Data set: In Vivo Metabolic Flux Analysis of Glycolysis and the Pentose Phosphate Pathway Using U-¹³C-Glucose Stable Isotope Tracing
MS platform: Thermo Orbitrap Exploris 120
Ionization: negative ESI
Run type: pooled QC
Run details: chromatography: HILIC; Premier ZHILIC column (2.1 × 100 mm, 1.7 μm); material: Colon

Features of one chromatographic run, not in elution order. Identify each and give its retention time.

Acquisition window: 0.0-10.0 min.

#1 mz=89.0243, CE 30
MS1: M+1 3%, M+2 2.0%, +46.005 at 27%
89.0245 999 C3H5O3- precursor
71.0138 50 C3H3O2- (H2O lost)
59.0140 34 C2H3O2- (CH2O lost)
53.8938 11
Call: Ion C3H5O3-, likely [M-H]- of C3H6O3; structure open. Elutes at 5.2 min.
Chance of each structure for C3H6O3 [M-H]-: 2-(hydroxymethyl)oxiran-2-ol, OCC1(O)CO1: 28% | 3-(hydroxymethyl)oxiran-2-ol, OCC1OC1O: 14% | Glyceraldehyde, O=CC(O)CO: 13% | Dihydroxyacetone, O=C(CO)CO: 7% | something else: 38%

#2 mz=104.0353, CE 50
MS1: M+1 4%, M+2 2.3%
74.0248 999 C2H4NO2- glycinate
104.0354 402 C3H6NO3- precursor
72.0092 73 C2H2NO2- (CH4O lost)
Call: [M-H]- of C3H7NO3: SERINE, NC(CO)C(=O)O. Likely class: Carboxylic acids and derivatives. Elutes at 4.6 min.
Chance of each structure for C3H7NO3 [M-H]-: SERINE, NC(CO)C(=O)O: 91% | something else: 9%

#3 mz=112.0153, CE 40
68.0016 999 C2N2O-•
112.0159 704 C3H2N3O2- precursor
69.0094 180 C2HN2O- (HNCO lost)
68.9958 115
110.0363 113
Call: Ion C3H2N3O2-, likely [M-H]- of C3H3N3O2; structure open. Elutes at 4.0 min.

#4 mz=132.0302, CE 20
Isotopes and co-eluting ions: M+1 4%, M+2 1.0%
132.0304 999 C4H6NO4- precursor
88.0405 664 C3H6NO2- (CO2 lost)
115.0038 235 C4H3O4- (NH3 lost)
71.0139 61 C3H3O2- (CH3NO2 lost)
114.0199 51 C4H4NO3- (H2O lost)
Call: [M-H]- of C4H7NO4: Aspartic acid, NC(CC(=O)O)C(=O)O. Elutes at 5.3 min.
Chance of each structure for C4H7NO4 [M-H]-: Aspartic acid, NC(CC(=O)O)C(=O)O: 97% | something else: 3%

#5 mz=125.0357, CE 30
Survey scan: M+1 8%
125.0352 999 C5H5N2O2- precursor
59.0140 600 C2H3O2- (C3H2N2 lost)
82.0302 455 C4H4NO- (HNCO lost)
96.9933 360
65.8913 129
Call: Ion C5H5N2O2-, likely [M-H]- of C5H6N2O2; structure open. Elutes at 4.3 min.
Chance of each structure for C5H6N2O2 [M-H]-: Thymine, Cc1cnc(O)nc1O: 32% | 6-methyl-1H-pyrimidine-2,4-dione, Cc1cc(=O)[nH]c(=O)[nH]1: 11% | 1,5-dihydro-1,3-diazepine-2,4-dione, O=C1CC=CNC(=O)N1: 6% | 4-ethenyl-5-hydroxy-1,3-dihydroimidazol-2-one, C=Cc1[nH]c(=O)[nH]c1O: 4% | something else: 47%

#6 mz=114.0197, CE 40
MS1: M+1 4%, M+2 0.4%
70.0299 999 C3H4NO- (CO2 lost)
114.0198 282 C4H4NO3- precursor
71.0138 107 C3H3O2- (HNCO lost)
96.0286 48
72.0095 40 C2H2NO2- (C2H2O lost)
Call: The ion is C4H4NO3-. Elutes at 4.4 min.

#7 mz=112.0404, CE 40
70.0299 999 C3H4NO- (C2H2O lost)
68.0015 380
58.0297 76 C2H4NO- (C3H2O lost)
54.9454 59
Call: Ion C5H6NO2-, likely [M-H]- of C5H7NO2; structure open. Elutes at 5.4 min.
Chance of each structure for C5H7NO2 [M-H]-: N-(1-hydroxyethenyl)prop-2-enamide, C=CC(=O)NC(=C)O: 35% | Glutarimide, O=C1CCCC(=O)N1: 14% | something else: 51%

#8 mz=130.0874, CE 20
88.0405 999 C3H6NO2- (C3H6 lost)
58.0299 607 C2H4NO- (C4H8O lost)
130.0874 334 C6H12NO2- precursor
Call: The ion is C6H12NO2-. Elutes at 5.3 min.

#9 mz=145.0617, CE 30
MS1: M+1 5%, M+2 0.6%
145.0620 999 C5H9N2O3- precursor
127.0515 825 C5H7N2O2- (H2O lost)
109.0409 323 C5H5N2O- (2 H2O lost)
128.0355 233 C5H6NO3- (NH3 lost)
84.0456 142 C4H6NO- (CH3NO2 lost)
74.0248 111 C2H4NO2- (C3H5NO lost)
101.0722 101 C4H9N2O- (CO2 lost)
58.0299 45
99.0564 28
Call: Putatively Glutamine (C5H10N2O3, [M-H]-): NC(=O)CCC(N)C(=O)O Alternative with the same formula: Ala-gly (CC(N)C(=O)NCC(=O)O). Elutes at 4.4 min.

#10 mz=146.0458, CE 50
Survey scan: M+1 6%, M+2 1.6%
102.0561 999 C4H8NO2- (CO2 lost)
128.0355 422 C5H6NO3- (H2O lost)
146.0461 337 C5H8NO4- precursor
Call: [M-H]- of C5H9NO4: glutamic acid, NC(CCC(=O)O)C(=O)O. Likely class: Carboxylic acids and derivatives. Elutes at 5.2 min.
Chance of each structure for C5H9NO4 [M-H]-: glutamic acid, NC(CCC(=O)O)C(=O)O: 96% | something else: 4%

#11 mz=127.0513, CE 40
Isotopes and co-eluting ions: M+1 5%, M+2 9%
127.0513 999 C5H7N2O2- precursor
109.0408 448 C5H5N2O- (H2O lost)
71.0138 167 C3H3O2- (C2H4N2 lost)
84.0453 109 C4H6NO- (HNCO lost)
67.0302 107 C3H3N2- (C2H4O2 lost)
82.0299 96 C4H4NO- (CH3NO lost)
99.0088 93
55.0189 49 C3H3O- (C2H4N2O lost)
99.0564 30 C4H7N2O- (CO lost)
Call: The ion is C5H7N2O2-. Elutes at 4.3 min.

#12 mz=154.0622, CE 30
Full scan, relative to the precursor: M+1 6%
154.0621 999 C6H8N3O2- precursor
93.0458 297 C5H5N2- (CH3NO2 lost)
137.0357 232 C6H5N2O2- (NH3 lost)
110.0724 112 C5H8N3- (CO2 lost)
136.0516 66 C6H6N3O- (H2O lost)
72.0091 65 C2H2NO2- (C4H6N2 lost)
81.0457 55 C4H5N2- (C2H3NO2 lost)
108.0565 53 C5H6N3- (CH2O2 lost)
80.0381 49 C4H4N2-•
67.0301 30 C3H3N2- (C3H5NO2 lost)
109.0408 27 C5H5N2O- (CH3NO lost)
112.0513 11
118.0408 10 C6H4N3- (2 H2O lost)
Call: [M-H]- of histidine (C6H9N3O2); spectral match. NC(Cc1cnc[nH]1)C(=O)O. Elutes at 4.5 min.

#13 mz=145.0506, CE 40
101.0245 999 C4H5O3- (C2H4O lost)
101.0610 545 C5H9O2- (CO2 lost)
83.0502 421 C5H7O- (CH2O3 lost)
66.0098 359
57.0347 351 C3H5O- (C3H4O3 lost)
145.0513 268 C6H9O4- precursor
115.0038 145 C4H3O4- (C2H6 lost)
117.0210 106
71.0141 95 C3H3O2- (C3H6O2 lost)
71.0506 90 C4H7O- (C2H2O3 lost)
73.0300 81 C3H5O2- (C3H4O2 lost)
86.1161 80
118.0165 80
Call: The ion is C6H9O4-. Elutes at 5.4 min.

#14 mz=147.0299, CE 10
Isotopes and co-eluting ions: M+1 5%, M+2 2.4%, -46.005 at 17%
59.0140 999 C2H3O2- (C3H4O3 lost)
131.0547 929
89.0242 822 C3H5O3- (C2H2O2 lost)
57.9146 583
Call: The ion is C5H7O5-. Elutes at 4.5 min.

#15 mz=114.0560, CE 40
71.0139 999 C3H3O2- (C2H5N lost)
72.0091 318 C2H2NO2- (C3H6 lost)
114.0561 131 C5H8NO2- precursor
70.0298 122 C3H4NO- (C2H4O lost)
Call: Ion C5H8NO2-, likely [M-H]- of C5H9NO2; structure open. Likely class: Carboxylic acids and derivatives. Elutes at 5.3 min.
Chance of each structure for C5H9NO2 [M-H]-: 4-methylazetidine-2-carboxylic acid, CC1CC(C(=O)O)N1: 9% | Allylglycine, C=CCC(N)C(=O)O: 4% | something else: 87%

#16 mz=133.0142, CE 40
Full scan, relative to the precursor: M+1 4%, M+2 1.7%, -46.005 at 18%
115.0037 999 C4H3O4- (H2O lost)
71.0139 611 C3H3O2- (CH2O3 lost)
133.0144 539 C4H5O5- precursor
72.9931 151 C2HO3- (C2H4O2 lost)
89.0242 79 C3H5O3- (CO2 lost)
Call: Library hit: Malic acid; C4H6O5; [M-H]-; O=C(O)CC(O)C(=O)O. Elutes at 4.4 min.

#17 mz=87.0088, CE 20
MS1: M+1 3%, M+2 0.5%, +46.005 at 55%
87.0087 999 C3H3O3- precursor
59.0138 43 C2H3O2- (CO lost)
72.9929 6 C2HO3- (CH2 lost)
Call: Ion C3H3O3-, likely [M-H]- of C3H4O3; structure open. Elutes at 4.5 min.
Chance of each structure for C3H4O3 [M-H]-: Glycidic acid, O=C(O)C1CO1: 13% | Pyruvic acid, CC(=O)C(=O)O: 8% | something else: 79%

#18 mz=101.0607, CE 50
55.0189 999 C3H3O- (C2H6O lost)
83.9309 960
101.0606 686 C5H9O2- precursor
59.0139 265 C2H3O2- (C3H6 lost)
73.0295 239 C3H5O2- (C2H4 lost)
83.0138 168
52.8973 141
Call: Ion C5H9O2-, likely [M-H]- of C5H10O2; structure open. Elutes at 5.2 min.
Chance of each structure for C5H10O2 [M-H]-: Ethyl propionate, CCOC(=O)CC: 43% | 2-methylbutanoate, CCC(C)C(=O)O: 6% | Propyl acetate, CCCOC(C)=O: 5% | Butyl formate, CCCCOC=O: 4% | something else: 42%
